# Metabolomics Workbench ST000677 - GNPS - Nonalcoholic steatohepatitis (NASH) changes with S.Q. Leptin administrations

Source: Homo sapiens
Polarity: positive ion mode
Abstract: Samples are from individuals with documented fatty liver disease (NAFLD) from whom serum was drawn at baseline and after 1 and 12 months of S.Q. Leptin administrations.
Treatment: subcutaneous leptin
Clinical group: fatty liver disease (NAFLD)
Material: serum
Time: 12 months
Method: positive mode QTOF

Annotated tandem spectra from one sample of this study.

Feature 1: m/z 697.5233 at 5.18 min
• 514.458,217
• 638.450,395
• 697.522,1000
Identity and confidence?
Lipid SM 32:1;O2 (C37H75N2O6P, [M+Na]+); chains and positions are not fixed. Confidence 0.96.
Peak assignments: m/z 697.522 C37H75N2NaO6P+ precursor; m/z 638.450 C34H66NNaO6P+ (loss of C3H9N)

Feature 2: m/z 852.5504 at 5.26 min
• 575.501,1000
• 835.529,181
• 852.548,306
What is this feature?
Likely formula C43H79O13P ([M+NH4]+, ion C43H83NO13P+). Class: Glycerophospholipids. Confidence 0.97.
Peak assignments: m/z 852.548 C43H83NO13P+ precursor; m/z 835.529 C43H80O13P+ (loss of NH3); m/z 575.501 C37H67O4+

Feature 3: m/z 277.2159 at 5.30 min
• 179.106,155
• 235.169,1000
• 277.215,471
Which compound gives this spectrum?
Likely formula C18H28O2 ([M+H]+, ion C18H29O2+). Confidence 0.97.
Peak assignments: m/z 277.215 C18H29O2+ precursor; m/z 235.169 C15H23O2+ (loss of C3H6); m/z 179.106 C11H15O2+ (loss of C7H14)

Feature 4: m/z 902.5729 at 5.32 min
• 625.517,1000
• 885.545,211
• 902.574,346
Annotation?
Likely formula C47H81O13P ([M+NH4]+, ion C47H85NO13P+). Confidence 1.00.
Peak assignments: m/z 902.574 C47H85NO13P+ precursor; m/z 885.545 C47H82O13P+ (loss of NH3)

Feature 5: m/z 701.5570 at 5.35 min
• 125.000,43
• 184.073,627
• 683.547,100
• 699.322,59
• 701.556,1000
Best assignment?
[M+H]+ of SM 34:2;O2, C39H77N2O6P (rule-based lipid annotation). Only the total of carbons and double bonds is known.
Peak assignments: m/z 701.556 C39H78N2O6P+ precursor; m/z 683.547 C39H76N2O5P+ (loss of H2O); m/z 184.073 C5H15NO4P+; m/z 125.000 C2H6O4P+

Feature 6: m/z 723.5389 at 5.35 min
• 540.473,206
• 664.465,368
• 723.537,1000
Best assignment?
Likely formula C39H77N2O6P ([M+Na]+, ion C39H77N2NaO6P+). Confidence 0.97.
Peak assignments: m/z 723.537 C39H77N2NaO6P+ precursor; m/z 664.465 C36H68NNaO6P+ (loss of C3H9N)

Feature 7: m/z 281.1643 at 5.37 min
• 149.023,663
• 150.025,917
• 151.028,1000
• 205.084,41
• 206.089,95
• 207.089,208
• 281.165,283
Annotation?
No confident match or formula.

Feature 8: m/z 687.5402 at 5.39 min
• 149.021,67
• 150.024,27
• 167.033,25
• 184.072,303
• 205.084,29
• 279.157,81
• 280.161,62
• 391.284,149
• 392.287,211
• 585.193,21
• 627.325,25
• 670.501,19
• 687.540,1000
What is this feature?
Level 3: SM 33:2;O2 | C38H75N2O6P | [M+H]+. Only the total of carbons and double bonds is known.
Peak assignments: m/z 687.540 C38H76N2O6P+ precursor; m/z 205.084 C12H13O3+; m/z 184.072 C5H15NO4P+

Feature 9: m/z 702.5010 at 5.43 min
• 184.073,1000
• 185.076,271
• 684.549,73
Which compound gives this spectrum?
Likely formula C38H72NO8P ([M+H]+, ion C38H73NO8P+). Class: Glycerophospholipids. Confidence 0.98.
Peak assignments: m/z 184.073 C5H15NO4P+

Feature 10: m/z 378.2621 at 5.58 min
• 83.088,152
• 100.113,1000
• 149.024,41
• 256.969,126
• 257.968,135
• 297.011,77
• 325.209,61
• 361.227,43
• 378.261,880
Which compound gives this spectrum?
Likely formula C22H35NO4 ([M+H]+, ion C22H36NO4+). Class: Benzene and substituted derivatives. Confidence 0.92.
Peak assignments: m/z 378.261 C22H36NO4+ precursor; m/z 149.024 C8H5O3+; m/z 100.113 C6H14N+

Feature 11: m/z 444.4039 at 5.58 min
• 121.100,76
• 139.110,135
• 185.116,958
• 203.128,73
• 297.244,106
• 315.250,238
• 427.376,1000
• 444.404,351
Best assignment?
Likely formula C26H50O4 ([M+NH4]+, ion C26H54NO4+). Class: Fatty Acyls. Confidence 1.00.
Peak assignments: m/z 444.404 C26H54NO4+ precursor; m/z 427.376 C26H51O4+ (loss of NH3); m/z 315.250 C18H35O4+; m/z 203.128 C10H19O4+; m/z 185.116 C10H17O3+; m/z 121.100 C9H13+
Ranked candidates for C26H50O4 [M+NH4]+: 0.30 Dioctyl sebacate, CCCCCCCCOC(=O)CCCCCCCCC(=O)OCCCCCCCC; 0.09 bis (2ethylhexyl) sebacate, CCCCC(CC)COC(=O)CCCCCCCCC(=O)OCC(CC)CCCC; 0.07 bis(6-methylheptyl) decanedioate, CC(C)CCCCCOC(=O)CCCCCCCCC(=O)OCCCCCC(C)C; 0.54 none of these

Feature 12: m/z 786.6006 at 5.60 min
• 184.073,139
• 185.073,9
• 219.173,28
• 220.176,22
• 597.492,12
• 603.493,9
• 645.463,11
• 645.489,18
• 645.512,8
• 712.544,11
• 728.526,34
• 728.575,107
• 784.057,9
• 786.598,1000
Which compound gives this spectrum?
[M+H]+ of PC 36:2, C44H84NO8P (rule-based lipid annotation).
Peak assignments: m/z 786.598 C44H85NO8P+ precursor; m/z 603.493 C38H67O5+; m/z 219.173 C15H23O+; m/z 184.073 C5H15NO4P+

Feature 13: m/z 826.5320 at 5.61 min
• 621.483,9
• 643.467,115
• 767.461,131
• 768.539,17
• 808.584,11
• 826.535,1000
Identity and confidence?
Likely formula C46H78NO8P ([M+Na]+, ion C46H78NNaO8P+). Confidence 0.99.
Peak assignments: m/z 826.535 C46H78NNaO8P+ precursor; m/z 767.461 C43H69NaO8P+ (loss of C3H9N)

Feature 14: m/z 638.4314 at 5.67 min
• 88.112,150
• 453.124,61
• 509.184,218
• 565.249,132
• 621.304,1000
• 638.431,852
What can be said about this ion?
No confident match or formula.

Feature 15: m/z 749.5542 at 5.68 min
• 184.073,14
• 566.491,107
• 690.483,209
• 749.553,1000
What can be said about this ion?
Likely formula C41H79N2O6P ([M+Na]+, ion C41H79N2NaO6P+). Class: Sphingolipids. Confidence 0.99.
Peak assignments: m/z 749.553 C41H79N2NaO6P+ precursor; m/z 690.483 C38H70NNaO6P+ (loss of C3H9N)

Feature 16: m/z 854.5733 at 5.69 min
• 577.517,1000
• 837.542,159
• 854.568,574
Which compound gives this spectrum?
Lipid: PI 34:1 (C43H81O13P, [M+NH4]+).
Peak assignments: m/z 854.568 C43H85NO13P+ precursor; m/z 837.542 C43H82O13P+ (loss of NH3); m/z 577.517 C37H69O4+

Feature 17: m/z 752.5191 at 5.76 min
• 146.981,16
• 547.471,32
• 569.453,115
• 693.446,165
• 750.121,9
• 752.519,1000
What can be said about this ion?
Likely formula C40H76NO8P ([M+Na]+, ion C40H76NNaO8P+). Class: Glycerophospholipids. Confidence 0.98.
Peak assignments: m/z 752.519 C40H76NNaO8P+ precursor; m/z 693.446 C37H67NaO8P+ (loss of C3H9N); m/z 146.981 C2H5NaO4P+

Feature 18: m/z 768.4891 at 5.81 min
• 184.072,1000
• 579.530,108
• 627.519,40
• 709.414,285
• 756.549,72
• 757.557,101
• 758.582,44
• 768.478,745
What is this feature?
Unassigned.

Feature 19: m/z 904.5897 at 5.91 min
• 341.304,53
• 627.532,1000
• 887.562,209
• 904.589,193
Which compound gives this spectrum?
Likely formula C47H83O13P ([M+NH4]+, ion C47H87NO13P+). Class: Glycerophospholipids. Confidence 0.99.
Peak assignments: m/z 904.589 C47H87NO13P+ precursor; m/z 887.562 C47H84O13P+ (loss of NH3); m/z 627.532 C41H71O4+; m/z 341.304 C21H41O3+

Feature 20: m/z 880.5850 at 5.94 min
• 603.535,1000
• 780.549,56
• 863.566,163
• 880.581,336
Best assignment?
phosphatidylinositol; PI 36:2; C45H83O13P; [M+NH4]+. Sum composition; the individual chains are not resolved.
Peak assignments: m/z 880.581 C45H87NO13P+ precursor; m/z 863.566 C45H84O13P+ (loss of NH3); m/z 603.535 C39H71O4+

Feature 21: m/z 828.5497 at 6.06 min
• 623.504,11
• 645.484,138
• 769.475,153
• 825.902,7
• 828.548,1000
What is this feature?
Likely formula C46H80NO8P ([M+Na]+, ion C46H80NNaO8P+). Class: Glycerophospholipids. Confidence 0.92.
Peak assignments: m/z 828.548 C46H80NNaO8P+ precursor; m/z 769.475 C43H71NaO8P+ (loss of C3H9N)

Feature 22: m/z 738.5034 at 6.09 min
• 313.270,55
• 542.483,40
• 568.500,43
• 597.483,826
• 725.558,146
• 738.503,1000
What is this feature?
Fragments are those of a phosphatidylethanolamine. Mass fits PE 36:5, C41H72NO8P, as [M+H]+.

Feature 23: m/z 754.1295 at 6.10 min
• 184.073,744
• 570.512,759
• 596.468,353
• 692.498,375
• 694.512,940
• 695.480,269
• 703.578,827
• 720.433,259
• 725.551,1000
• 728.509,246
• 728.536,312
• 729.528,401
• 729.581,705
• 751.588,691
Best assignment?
Unassigned.

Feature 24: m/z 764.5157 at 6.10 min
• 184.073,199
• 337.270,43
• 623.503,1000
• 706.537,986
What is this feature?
Composition C43H75NO8P+; not identified further. Confidence 0.99.
Peak assignments: m/z 623.503 C41H67O4+; m/z 184.073 C5H15NO4P+

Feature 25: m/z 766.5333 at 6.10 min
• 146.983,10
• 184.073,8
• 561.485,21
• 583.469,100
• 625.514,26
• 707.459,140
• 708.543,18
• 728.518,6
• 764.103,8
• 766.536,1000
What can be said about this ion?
Composition C41H78NNaO8P+; not identified further. Confidence 0.98.
Peak assignments: m/z 766.536 C41H78NNaO8P+ precursor; m/z 707.459 C38H69NaO8P+ (loss of C3H9N); m/z 625.514 C39H70NaO4+; m/z 146.983 C4H4O4P+

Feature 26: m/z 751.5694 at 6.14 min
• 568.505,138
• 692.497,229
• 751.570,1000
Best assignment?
Lipid SM 36:2;O2 (C41H81N2O6P, [M+Na]+); chains and positions are not fixed. Confidence 0.96.
Peak assignments: m/z 751.570 C41H81N2NaO6P+ precursor; m/z 692.497 C38H72NNaO6P+ (loss of C3H9N)

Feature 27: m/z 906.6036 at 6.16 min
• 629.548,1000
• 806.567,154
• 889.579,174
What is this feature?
Fragments are those of a phosphatidylinositol. Mass fits PI 38:3, C47H85O13P, as [M+NH4]+.
Peak assignments: m/z 889.579 C47H86O13P+ (loss of NH3); m/z 806.567 C46H81NO8P+; m/z 629.548 C41H73O4+

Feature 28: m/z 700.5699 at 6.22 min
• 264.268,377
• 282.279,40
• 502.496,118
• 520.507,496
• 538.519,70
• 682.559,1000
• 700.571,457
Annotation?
Lipid: HexCer 18:1;O2/16:0 (C40H77NO8, [M+H]+).
Peak assignments: m/z 700.571 C40H78NO8+ precursor; m/z 682.559 C40H76NO7+ (loss of H2O); m/z 538.519 C34H68NO3+; m/z 520.507 C34H66NO2+; m/z 502.496 C34H64NO+; m/z 282.279 C18H36NO+; m/z 264.268 C18H34N+

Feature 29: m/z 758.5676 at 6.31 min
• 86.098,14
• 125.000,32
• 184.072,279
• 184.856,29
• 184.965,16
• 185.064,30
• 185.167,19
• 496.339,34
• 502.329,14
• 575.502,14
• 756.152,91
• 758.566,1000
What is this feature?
Level 3: PC 34:2 | C42H80NO8P | [M+H]+.
Peak assignments: m/z 758.566 C42H81NO8P+ precursor; m/z 575.502 C37H67O4+; m/z 502.329 C26H49NO6P+; m/z 496.339 C24H51NO7P+; m/z 184.072 C5H15NO4P+; m/z 125.000 C2H6O4P+

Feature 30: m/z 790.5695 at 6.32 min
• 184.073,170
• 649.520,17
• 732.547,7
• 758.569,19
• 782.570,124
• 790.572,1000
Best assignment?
Lipid: PC O-38:7 (C46H80NO7P, [M+H]+). Sum composition; the individual chains are not resolved.
Peak assignments: m/z 790.572 C46H81NO7P+ precursor; m/z 649.520 C43H69O4+; m/z 184.073 C5H15NO4P+

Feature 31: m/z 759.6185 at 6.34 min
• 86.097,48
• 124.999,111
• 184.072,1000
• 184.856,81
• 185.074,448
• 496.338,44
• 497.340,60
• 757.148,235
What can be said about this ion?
Unknown.

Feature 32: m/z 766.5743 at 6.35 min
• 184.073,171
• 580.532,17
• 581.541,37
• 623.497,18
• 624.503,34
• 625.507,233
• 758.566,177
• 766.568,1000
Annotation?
Level 3: PC O-36:5 | C44H80NO7P | [M+H]+. Only the total of carbons and double bonds is known.
Peak assignments: m/z 766.568 C44H81NO7P+ precursor; m/z 184.073 C5H15NO4P+

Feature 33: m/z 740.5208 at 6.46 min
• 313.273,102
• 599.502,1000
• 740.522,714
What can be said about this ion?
Composition C41H75NO8P+; not identified further. Confidence 1.00.
Peak assignments: m/z 740.522 C41H75NO8P+ precursor; m/z 599.502 C39H67O4+; m/z 313.273 C19H37O3+
